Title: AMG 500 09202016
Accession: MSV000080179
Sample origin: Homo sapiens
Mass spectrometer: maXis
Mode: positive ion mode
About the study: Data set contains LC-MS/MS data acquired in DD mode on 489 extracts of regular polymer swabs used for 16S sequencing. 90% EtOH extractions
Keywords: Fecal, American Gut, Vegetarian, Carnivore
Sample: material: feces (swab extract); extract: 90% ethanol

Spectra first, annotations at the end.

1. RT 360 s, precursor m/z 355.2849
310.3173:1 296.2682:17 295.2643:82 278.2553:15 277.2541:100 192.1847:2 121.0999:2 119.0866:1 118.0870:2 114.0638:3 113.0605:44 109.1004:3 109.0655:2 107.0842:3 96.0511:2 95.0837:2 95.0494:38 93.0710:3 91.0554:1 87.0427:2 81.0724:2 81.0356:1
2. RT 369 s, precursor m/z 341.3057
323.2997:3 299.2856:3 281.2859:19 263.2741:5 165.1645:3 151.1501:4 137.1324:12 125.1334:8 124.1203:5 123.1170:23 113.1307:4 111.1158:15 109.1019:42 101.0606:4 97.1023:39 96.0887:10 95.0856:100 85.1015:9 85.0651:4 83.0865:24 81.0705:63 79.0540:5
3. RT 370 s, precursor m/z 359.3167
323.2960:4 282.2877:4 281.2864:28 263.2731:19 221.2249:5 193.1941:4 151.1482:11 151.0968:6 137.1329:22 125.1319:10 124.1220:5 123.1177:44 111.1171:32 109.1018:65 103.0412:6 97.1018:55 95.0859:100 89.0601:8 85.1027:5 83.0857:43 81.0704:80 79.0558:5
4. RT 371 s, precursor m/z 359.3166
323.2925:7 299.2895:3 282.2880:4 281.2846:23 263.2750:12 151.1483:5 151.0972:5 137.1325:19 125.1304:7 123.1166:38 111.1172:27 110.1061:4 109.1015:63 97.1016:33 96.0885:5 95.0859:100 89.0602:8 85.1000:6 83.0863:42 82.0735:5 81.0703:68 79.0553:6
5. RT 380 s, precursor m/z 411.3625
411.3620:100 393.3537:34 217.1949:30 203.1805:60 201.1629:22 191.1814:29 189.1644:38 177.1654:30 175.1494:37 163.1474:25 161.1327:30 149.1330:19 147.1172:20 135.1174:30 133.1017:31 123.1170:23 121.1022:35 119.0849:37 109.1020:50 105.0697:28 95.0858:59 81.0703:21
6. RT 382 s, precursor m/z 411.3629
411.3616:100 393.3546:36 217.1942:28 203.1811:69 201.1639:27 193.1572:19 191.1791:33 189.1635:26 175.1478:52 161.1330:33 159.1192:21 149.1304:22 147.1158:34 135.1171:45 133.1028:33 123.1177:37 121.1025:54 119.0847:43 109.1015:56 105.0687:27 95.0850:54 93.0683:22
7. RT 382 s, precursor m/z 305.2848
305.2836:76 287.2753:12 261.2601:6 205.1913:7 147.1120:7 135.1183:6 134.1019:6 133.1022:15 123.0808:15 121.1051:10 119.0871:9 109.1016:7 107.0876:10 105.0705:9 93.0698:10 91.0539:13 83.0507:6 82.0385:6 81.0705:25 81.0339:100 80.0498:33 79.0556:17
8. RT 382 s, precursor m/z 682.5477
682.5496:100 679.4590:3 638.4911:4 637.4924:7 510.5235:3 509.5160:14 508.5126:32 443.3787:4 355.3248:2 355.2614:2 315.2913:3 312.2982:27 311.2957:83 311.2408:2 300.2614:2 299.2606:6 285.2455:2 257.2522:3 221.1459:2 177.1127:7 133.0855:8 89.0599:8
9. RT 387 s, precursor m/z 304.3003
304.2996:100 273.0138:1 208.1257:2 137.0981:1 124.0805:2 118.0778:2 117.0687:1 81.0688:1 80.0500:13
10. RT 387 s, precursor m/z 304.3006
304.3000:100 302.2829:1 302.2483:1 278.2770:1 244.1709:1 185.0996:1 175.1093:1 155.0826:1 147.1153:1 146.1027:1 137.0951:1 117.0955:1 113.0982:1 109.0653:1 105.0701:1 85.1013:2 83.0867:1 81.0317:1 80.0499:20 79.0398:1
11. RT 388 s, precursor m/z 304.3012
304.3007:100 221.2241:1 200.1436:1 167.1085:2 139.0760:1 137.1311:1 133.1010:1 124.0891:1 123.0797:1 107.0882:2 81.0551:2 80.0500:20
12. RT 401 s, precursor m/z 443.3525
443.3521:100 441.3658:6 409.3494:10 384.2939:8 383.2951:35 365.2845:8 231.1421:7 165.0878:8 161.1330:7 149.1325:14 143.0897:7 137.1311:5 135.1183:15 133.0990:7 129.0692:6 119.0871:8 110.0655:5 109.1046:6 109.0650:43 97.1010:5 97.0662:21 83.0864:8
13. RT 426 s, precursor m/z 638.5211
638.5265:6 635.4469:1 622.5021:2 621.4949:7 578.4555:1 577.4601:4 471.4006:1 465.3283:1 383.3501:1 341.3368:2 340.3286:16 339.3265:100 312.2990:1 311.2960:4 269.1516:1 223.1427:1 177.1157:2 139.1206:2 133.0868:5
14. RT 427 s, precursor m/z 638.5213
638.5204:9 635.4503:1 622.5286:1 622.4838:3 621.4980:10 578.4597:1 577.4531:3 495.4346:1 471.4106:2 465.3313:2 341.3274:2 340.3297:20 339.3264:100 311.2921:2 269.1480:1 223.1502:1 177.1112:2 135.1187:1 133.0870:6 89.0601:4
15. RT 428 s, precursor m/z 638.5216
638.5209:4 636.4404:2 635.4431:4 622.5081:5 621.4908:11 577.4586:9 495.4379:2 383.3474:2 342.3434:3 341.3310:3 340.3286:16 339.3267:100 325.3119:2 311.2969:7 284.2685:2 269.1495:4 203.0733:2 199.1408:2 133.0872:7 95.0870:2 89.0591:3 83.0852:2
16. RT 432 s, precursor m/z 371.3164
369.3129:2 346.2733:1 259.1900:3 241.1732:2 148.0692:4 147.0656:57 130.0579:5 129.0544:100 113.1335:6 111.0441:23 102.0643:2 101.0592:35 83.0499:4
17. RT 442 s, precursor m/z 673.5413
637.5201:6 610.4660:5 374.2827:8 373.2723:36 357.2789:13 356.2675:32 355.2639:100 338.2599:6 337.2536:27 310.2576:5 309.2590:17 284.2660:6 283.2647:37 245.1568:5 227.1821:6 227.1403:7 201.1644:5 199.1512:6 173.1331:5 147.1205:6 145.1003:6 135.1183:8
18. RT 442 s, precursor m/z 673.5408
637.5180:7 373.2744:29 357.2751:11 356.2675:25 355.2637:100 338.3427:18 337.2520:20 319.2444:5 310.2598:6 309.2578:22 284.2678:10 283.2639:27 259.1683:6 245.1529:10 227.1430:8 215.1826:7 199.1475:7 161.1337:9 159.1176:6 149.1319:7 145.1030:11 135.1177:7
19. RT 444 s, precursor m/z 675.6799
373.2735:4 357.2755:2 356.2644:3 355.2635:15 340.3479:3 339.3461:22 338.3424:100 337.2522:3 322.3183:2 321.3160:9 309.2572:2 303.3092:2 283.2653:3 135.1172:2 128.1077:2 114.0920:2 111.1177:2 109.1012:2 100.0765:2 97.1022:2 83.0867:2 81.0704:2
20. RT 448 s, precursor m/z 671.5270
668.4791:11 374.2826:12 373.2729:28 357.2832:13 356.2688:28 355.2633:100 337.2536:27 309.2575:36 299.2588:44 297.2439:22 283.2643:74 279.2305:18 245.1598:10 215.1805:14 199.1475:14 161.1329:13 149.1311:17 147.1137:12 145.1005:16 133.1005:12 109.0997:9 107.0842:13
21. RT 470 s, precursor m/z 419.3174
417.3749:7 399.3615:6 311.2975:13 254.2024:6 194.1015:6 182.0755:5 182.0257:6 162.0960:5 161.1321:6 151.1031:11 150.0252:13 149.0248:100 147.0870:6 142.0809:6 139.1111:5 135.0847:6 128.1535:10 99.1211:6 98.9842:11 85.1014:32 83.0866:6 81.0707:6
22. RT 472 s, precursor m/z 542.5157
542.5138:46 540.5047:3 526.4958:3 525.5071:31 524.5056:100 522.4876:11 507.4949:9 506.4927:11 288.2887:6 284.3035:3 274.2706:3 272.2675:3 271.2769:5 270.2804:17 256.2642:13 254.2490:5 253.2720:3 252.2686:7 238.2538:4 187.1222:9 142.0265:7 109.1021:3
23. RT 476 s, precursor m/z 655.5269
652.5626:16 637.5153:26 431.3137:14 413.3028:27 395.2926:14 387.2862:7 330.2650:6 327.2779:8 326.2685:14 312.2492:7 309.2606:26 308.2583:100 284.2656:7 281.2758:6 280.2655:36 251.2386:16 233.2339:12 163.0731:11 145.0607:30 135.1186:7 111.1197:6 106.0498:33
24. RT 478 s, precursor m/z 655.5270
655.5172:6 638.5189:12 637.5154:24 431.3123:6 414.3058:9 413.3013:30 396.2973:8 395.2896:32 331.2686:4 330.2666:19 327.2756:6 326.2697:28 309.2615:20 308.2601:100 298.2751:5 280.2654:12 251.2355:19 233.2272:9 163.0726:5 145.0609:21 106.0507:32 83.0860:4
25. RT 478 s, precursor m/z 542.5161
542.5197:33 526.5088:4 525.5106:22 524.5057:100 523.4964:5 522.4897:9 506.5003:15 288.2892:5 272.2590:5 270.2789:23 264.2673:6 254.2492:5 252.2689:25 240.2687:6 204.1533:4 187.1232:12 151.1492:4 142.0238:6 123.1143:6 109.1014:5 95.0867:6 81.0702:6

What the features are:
1 (355.2849): C21H39O4+; most likely C21H38O4 as [M+H]+. No structure assigned.
Peak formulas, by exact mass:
  m/z 95.0494 C6H7O+
  m/z 113.0605 C6H9O2+
  m/z 277.2541 C19H33O+ loss of C2H6O3
  m/z 295.2643 C19H35O2+ loss of C2H4O2
Ranked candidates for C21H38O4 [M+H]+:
  Persenone B, CCCCCCCCCCCCCC=CC(=O)CC(O)COC(C)=O: 38%
  C=CCCCCCCCC(O)C1CC(OC(C)=O)C(CCCCC)O1: 3%
  something else: 59%
2 (341.3057): Ion formula C21H41O3+; adduct and structure open.
Peak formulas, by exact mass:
  m/z 79.0540 C6H7+
  m/z 81.0705 C6H9+
  m/z 83.0865 C6H11+
  m/z 85.1015 C6H13+
  m/z 95.0856 C7H11+
  m/z 97.1023 C7H13+
  m/z 109.1019 C8H13+
  m/z 123.1170 C9H15+
  m/z 125.1334 C9H17+
  m/z 137.1324 C10H17+
  m/z 263.2741 C19H35+ loss of C2H6O3
  m/z 281.2859 C19H37O+ loss of C2H4O2
3 (359.3167): Level 3: related to the [M+H]+ ion of 2,4-dihydroxyheptadecyl acetate, CCCCCCCCCCCCCC(O)CC(O)COC(C)=O, with +C2H4 (+28.0313 Da). Ion C21H43O4+, neutral C21H42O4. Suggests C2H4 more (chain two carbons longer, or two methyls). The scaffold is a hypothesis.
Peak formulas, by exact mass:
  m/z 81.0704 C6H9+
  m/z 83.0857 C6H11+
  m/z 95.0859 C7H11+
  m/z 97.1018 C7H13+
  m/z 109.1018 C8H13+
  m/z 111.1171 C8H15+
  m/z 123.1177 C9H15+
  m/z 125.1319 C9H17+
  m/z 137.1329 C10H17+
  m/z 151.1482 C11H19+
  m/z 263.2731 C19H35+ loss of C2H8O4
  m/z 281.2864 C19H37O+ loss of C2H6O3
4 (359.3166): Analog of 2,4-dihydroxyheptadecyl acetate (CCCCCCCCCCCCCC(O)CC(O)COC(C)=O); mass difference +28.0313, +C2H4. Ion C21H43O4+, neutral C21H42O4. Most simply C2H4 more (chain two carbons longer, or two methyls), position undetermined. The scaffold is a hypothesis.
Peak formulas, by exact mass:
  m/z 79.0553 C6H7+
  m/z 81.0703 C6H9+
  m/z 83.0863 C6H11+
  m/z 95.0859 C7H11+
  m/z 97.1016 C7H13+
  m/z 109.1015 C8H13+
  m/z 111.1172 C8H15+
  m/z 123.1166 C9H15+
  m/z 137.1325 C10H17+
  m/z 151.1483 C11H19+
  m/z 263.2750 C19H35+ loss of C2H8O4
  m/z 281.2846 C19H37O+ loss of C2H6O3
5 (411.3625): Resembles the [M+H-H2O]+ spectrum of Beta-Boswellic acid (CC1CCC2(C)CCC3(C)C(=CCC4C5(C)CCC(O)C(C)(C(=O)O)C5CCC43C)C2C1C, m/z 439.3571); the precursor differs by -CO. That gives C29H47O+. The formula is firmer than the structure.
Peak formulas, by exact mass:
  m/z 81.0703 C6H9+
  m/z 95.0858 C7H11+
  m/z 105.0697 C8H9+
  m/z 109.1020 C8H13+
  m/z 121.1022 C9H13+
  m/z 123.1170 C9H15+
  m/z 133.1017 C10H13+
  m/z 135.1174 C10H15+
  m/z 147.1172 C11H15+
  m/z 149.1330 C11H17+
  m/z 161.1327 C12H17+
  m/z 175.1494 C13H19+
  m/z 177.1654 C13H21+
  m/z 189.1644 C14H21+
  m/z 203.1805 C15H23+
  m/z 217.1949 C16H25+ loss of C13H22O
  m/z 411.3620 C29H47O+ precursor
6 (411.3629): Ion formula C29H47O+; adduct and structure open. Class: Prenol lipids.
Peak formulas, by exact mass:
  m/z 95.0850 C7H11+
  m/z 109.1015 C8H13+
  m/z 121.1025 C9H13+
  m/z 123.1177 C9H15+
  m/z 135.1171 C10H15+
  m/z 161.1330 C12H17+
  m/z 175.1478 C13H19+
  m/z 189.1635 C14H21+
  m/z 191.1791 C14H23+
  m/z 201.1639 C15H21+
  m/z 203.1811 C15H23+
  m/z 393.3546 C29H45+ loss of H2O
  m/z 411.3616 C29H47O+ precursor
7 (305.2848): Ion formula C21H37O+; adduct and structure open.
Peak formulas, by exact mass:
  m/z 81.0339 C5H5O+
  m/z 81.0705 C6H9+
  m/z 91.0539 C7H7+
  m/z 93.0698 C7H9+
  m/z 105.0705 C8H9+
  m/z 109.1016 C8H13+ loss of C13H24O
  m/z 123.0808 C8H11O+ loss of C13H26
  m/z 133.1022 C10H13+ loss of C11H24O
  m/z 261.2601 C19H33+ loss of C2H4O
  m/z 287.2753 C21H35+ loss of H2O
  m/z 305.2836 C21H37O+ precursor
Ranked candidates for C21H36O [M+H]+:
  CCCCCCCCCCCC=CCCCCc1ccco1 (in silico): 7%
  14-methylicos-4-en-1-yn-3-one, C#CC(=O)C=CCCCCCCCCC(C)CCCCCC: 5%
  9S,10R-Epoxy-1,3Z,6Z-heneicosatriene, C=CC=CCC=CCC1OC1CCCCCCCCCCC: 4%
  something else: 84%
8 (682.5477): Ion formula C36H76NO10+; adduct and structure open. Class: Fatty Acyls. Confidence 0.98.
Peak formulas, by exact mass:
  m/z 299.2606 C18H35O3+
  m/z 311.2957 C20H39O2+
  m/z 315.2913 C19H39O3+
  m/z 508.5126 C33H66NO2+ loss of C3H10O8
  m/z 510.5235 C33H68NO2+ loss of C3H8O8
  m/z 637.4924 C34H69O10+ loss of C2H7N
  m/z 682.5496 C36H76NO10+ precursor
9 (304.3003): Ion formula C21H38N+; adduct and structure open.
Peak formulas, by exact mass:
  m/z 80.0500 C5H6N+
  m/z 118.0778 C9H10+•
  m/z 304.2996 C21H38N+ precursor
10 (304.3006): Ion formula C21H38N+; adduct and structure open. Class: Pyridines and derivatives.
Peak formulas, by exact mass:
  m/z 80.0499 C5H6N+
  m/z 85.1013 C6H13+
  m/z 105.0701 C8H9+ loss of C13H29N
  m/z 304.3000 C21H38N+ precursor
11 (304.3012): Ion formula C21H38N+; adduct and structure open. Confidence 1.00.
Peak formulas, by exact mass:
  m/z 80.0500 C5H6N+
  m/z 133.1010 C10H13+ loss of C11H25N
  m/z 304.3007 C21H38N+ precursor
12 (443.3525): Ion formula C29H47O3+; adduct and structure open.
Peak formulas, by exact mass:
  m/z 83.0864 C6H11+
  m/z 97.1010 C7H13+
  m/z 109.0650 C7H9O+
  m/z 149.1325 C11H17+
  m/z 161.1330 C12H17+
  m/z 365.2845 C26H37O+ loss of C3H10O2
  m/z 383.2951 C26H39O2+ loss of C3H8O
  m/z 443.3521 C29H47O3+ precursor
Ranked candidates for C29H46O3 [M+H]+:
  Testosterone decanoate, CCCCCCCCCC(=O)OC1CCC2C3CCC4=CC(=O)CCC4(C)C3CCC12C: 30%
  CCOC(=O)C(C)=CCCC(C)C1CCC2C3CC=C4CC(O)CCC4(C)C3CCC12C: 10%
  CCC(CCC(C)C1CCC2C3CCC4=CC(=O)CCC4(C)C3CCC12C)C(C)C(=O)O: 8%
  CCCCOC(=O)CCCC(C)C1CCC2C3CCC4=CC(=O)CCC4(C)C3CCC12C: 7%
  CC(=O)OC(CCC(C)C1CCC2C3CCC4=CC(=O)CCC4(C)C3CCC12C)C(C)C: 5%
  something else: 40%
13 (638.5211): C34H72NO9+; most likely C34H68O9 as [M+NH4]+. No structure assigned. Confidence 0.95.
Peak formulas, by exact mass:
  m/z 311.2960 C20H39O2+
  m/z 339.3265 C22H43O2+
  m/z 621.4949 C34H69O9+ loss of NH3
  m/z 638.5265 C34H72NO9+ precursor
Ranked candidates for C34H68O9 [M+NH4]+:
  CCCCCCCCCCCCCCCCCCCC(=O)OCCOCCOCCOCCOCCOCCOCCO (in silico): 18%
  CCCCCCCCC=CCCCCCCCCOCCOCCOCCOCCOCCOCCOCCOCCO: 7%
  something else: 75%
14 (638.5213): C34H72NO9+; most likely C34H68O9 as [M+NH4]+. No structure assigned. Confidence 0.95.
Peak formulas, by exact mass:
  m/z 339.3264 C22H43O2+
  m/z 621.4980 C34H69O9+ loss of NH3
  m/z 638.5204 C34H72NO9+ precursor
Ranked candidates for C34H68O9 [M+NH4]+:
  CCCCCCCCCCCCCCCCCCCC(=O)OCCOCCOCCOCCOCCOCCOCCO (in silico): 18%
  CCCCCCCCC=CCCCCCCCCOCCOCCOCCOCCOCCOCCOCCOCCO: 7%
  something else: 75%
15 (638.5216): C34H72NO9+; most likely C34H68O9 as [M+NH4]+. No structure assigned. Confidence 0.92.
Peak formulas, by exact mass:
  m/z 311.2969 C20H39O2+
  m/z 339.3267 C22H43O2+
  m/z 638.5209 C34H72NO9+ precursor
Ranked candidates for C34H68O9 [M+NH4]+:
  CCCCCCCCCCCCCCCCCCCC(=O)OCCOCCOCCOCCOCCOCCOCCO (in silico): 18%
  CCCCCCCCC=CCCCCCCCCOCCOCCOCCOCCOCCOCCOCCOCCO: 7%
  something else: 75%
16 (371.3164): Level 3: C22H42O4 | [M+H]+ | Di(2-ethylhexyl) adipate or isomer | CCCCC(CC)COC(=O)CCCCC(=O)OCC(CC)CCCC. (Fatty Acyls).
Peak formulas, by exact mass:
  m/z 101.0592 C5H9O2+
  m/z 111.0441 C6H7O2+
  m/z 129.0544 C6H9O3+
  m/z 147.0656 C6H11O4+
  m/z 259.1900 C14H27O4+ loss of C8H16
17 (673.5413): C42H73O6+; most likely C42H72O6 as [M+H]+. No structure assigned. Class: Steroids and steroid derivatives. Confidence 0.92.
Peak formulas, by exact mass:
  m/z 173.1331 C13H17+
  m/z 201.1644 C15H21+
  m/z 283.2647 C18H35O2+
  m/z 309.2590 C23H33+
  m/z 337.2536 C24H33O+
  m/z 355.2639 C24H35O2+
  m/z 357.2789 C24H37O2+
  m/z 637.5201 C42H69O4+ loss of 2 H2O
Ranked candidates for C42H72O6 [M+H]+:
  CCCCCCC(O)CCCCCCCCCCC(=O)OC1CCC2(C)C(CCC3C2CC(=O)C2(C)C(C(C)CCC(=O)O)CCC32)C1 (in silico): 9%
  CCCCCCCCC=CCCCCCCCC(=O)OC1CCC2(C)C(C1)CC(O)C1C2CC(O)C2(C)C(C(C)CCC(=O)O)CCC12: 7%
  something else: 84%
18 (673.5408): C42H73O6+; most likely C42H72O6 as [M+H]+. No structure assigned. Class: Steroids and steroid derivatives.
Peak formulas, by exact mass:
  m/z 135.1177 C10H15+
  m/z 159.1176 C12H15+
  m/z 161.1337 C12H17+
  m/z 227.1430 C16H19O+
  m/z 283.2639 C18H35O2+
  m/z 309.2578 C23H33+
  m/z 319.2444 C24H31+
  m/z 337.2520 C24H33O+
  m/z 355.2637 C24H35O2+
  m/z 373.2744 C24H37O3+
  m/z 637.5180 C42H69O4+ loss of 2 H2O
Ranked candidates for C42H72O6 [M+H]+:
  CCCCCCC(O)CCCCCCCCCCC(=O)OC1CCC2(C)C(CCC3C2CC(=O)C2(C)C(C(C)CCC(=O)O)CCC32)C1 (in silico): 9%
  CCCCCCCCC=CCCCCCCCC(=O)OC1CCC2(C)C(C1)CC(O)C1C2CC(O)C2(C)C(C(C)CCC(=O)O)CCC12: 7%
  something else: 84%
19 (675.6799): Ion formula C44H87N2O2+; adduct and structure open. Class: Fatty Acyls.
Peak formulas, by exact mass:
  m/z 321.3160 C22H41O+
  m/z 338.3424 C22H44NO+
20 (671.5270): C42H71O6+; most likely C42H70O6 as [M+H]+. No structure assigned. Confidence 0.91.
Peak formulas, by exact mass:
  m/z 161.1329 C12H17+
  m/z 215.1805 C16H23+
  m/z 283.2643 C18H35O2+
  m/z 297.2439 C18H33O3+
  m/z 299.2588 C18H35O3+
  m/z 309.2575 C23H33+
  m/z 337.2536 C24H33O+
  m/z 355.2633 C24H35O2+
  m/z 373.2729 C24H37O3+
  m/z 374.2826 C24H38O3+•
21 (419.3174): Ion formula C26H43O4+; adduct and structure open.
Peak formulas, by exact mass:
  m/z 81.0707 C6H9+
  m/z 83.0866 C6H11+
  m/z 85.1014 C6H13+
  m/z 149.0248 C8H5O3+
  m/z 161.1321 C12H17+
22 (542.5157): C33H68NO4+; most likely C33H67NO4 as [M+H]+. No structure assigned. Class: Sphingolipids.
Peak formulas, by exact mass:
  m/z 238.2538 C16H32N+
  m/z 252.2686 C17H34N+
  m/z 254.2490 C16H32NO+
  m/z 256.2642 C16H34NO+
  m/z 270.2804 C17H36NO+
  m/z 506.4927 C33H64NO2+ loss of 2 H2O
  m/z 524.5056 C33H66NO3+ loss of H2O
  m/z 542.5138 C33H68NO4+ precursor
23 (655.5269): C37H71N2O7+; most likely C37H70N2O7 as [M+H]+. No structure assigned.
Peak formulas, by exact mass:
  m/z 106.0498 C3H8NO3+
  m/z 145.0607 C5H9N2O3+
  m/z 251.2386 C17H31O+
  m/z 280.2655 C18H34NO+
  m/z 308.2583 C19H34NO2+
  m/z 326.2685 C19H36NO3+
  m/z 330.2650 C18H36NO4+
  m/z 387.2862 C20H39N2O5+
  m/z 395.2926 C22H39N2O4+
  m/z 413.3028 C22H41N2O5+
  m/z 431.3137 C22H43N2O6+
  m/z 637.5153 C37H69N2O6+ loss of H2O
Ranked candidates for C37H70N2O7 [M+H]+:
  CC(C)CCCCCCCCCCCC(=O)OC(CCCCCCCCCCCC(C)C)CC(=O)NCC(=O)NC(CO)C(=O)O: 21%
  NAGlySer 15:0/17:0, CCCCCCCCCCCCCCC(=O)OC(CCCCCCCC)CCCCCCCC(=O)NCC(=O)NC(CO)C(=O)O: 15%
  CCCCCCCCCCCCCCCC(=O)OC(CCCCCCCC)CCCCCCC(=O)NCC(=O)NC(CO)C(=O)O: 3%
  something else: 61%
24 (655.5270): C37H71N2O7+; most likely C37H70N2O7 as [M+H]+. No structure assigned. Class: Carboxylic acids and derivatives.
Peak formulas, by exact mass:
  m/z 83.0860 C6H11+
  m/z 106.0507 C3H8NO3+
  m/z 145.0609 C5H9N2O3+
  m/z 163.0726 C5H11N2O4+
  m/z 233.2272 C17H29+
  m/z 280.2654 C18H34NO+
  m/z 298.2751 C18H36NO2+
  m/z 308.2601 C19H34NO2+
  m/z 326.2697 C19H36NO3+
  m/z 330.2666 C18H36NO4+
  m/z 396.2973 C19H42NO7+
  m/z 413.3013 C22H41N2O5+
  m/z 431.3123 C22H43N2O6+
  m/z 637.5154 C37H69N2O6+ loss of H2O
Ranked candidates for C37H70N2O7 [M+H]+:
  CC(C)CCCCCCCCCCCC(=O)OC(CCCCCCCCCCCC(C)C)CC(=O)NCC(=O)NC(CO)C(=O)O: 45%
  NAGlySer 15:0/17:0, CCCCCCCCCCCCCCC(=O)OC(CCCCCCCC)CCCCCCCC(=O)NCC(=O)NC(CO)C(=O)O: 7%
  something else: 48%
25 (542.5161): C33H68NO4+; most likely C33H67NO4 as [M+H]+. No structure assigned. Class: Sphingolipids. Confidence 0.95.
Peak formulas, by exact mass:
  m/z 81.0702 C6H9+
  m/z 95.0867 C7H11+
  m/z 109.1014 C8H13+
  m/z 240.2687 C16H34N+
  m/z 252.2689 C17H34N+
  m/z 254.2492 C16H32NO+
  m/z 270.2789 C17H36NO+
  m/z 272.2590 C16H34NO2+
  m/z 288.2892 C17H38NO2+
  m/z 524.5057 C33H66NO3+ loss of H2O
  m/z 542.5197 C33H68NO4+ precursor
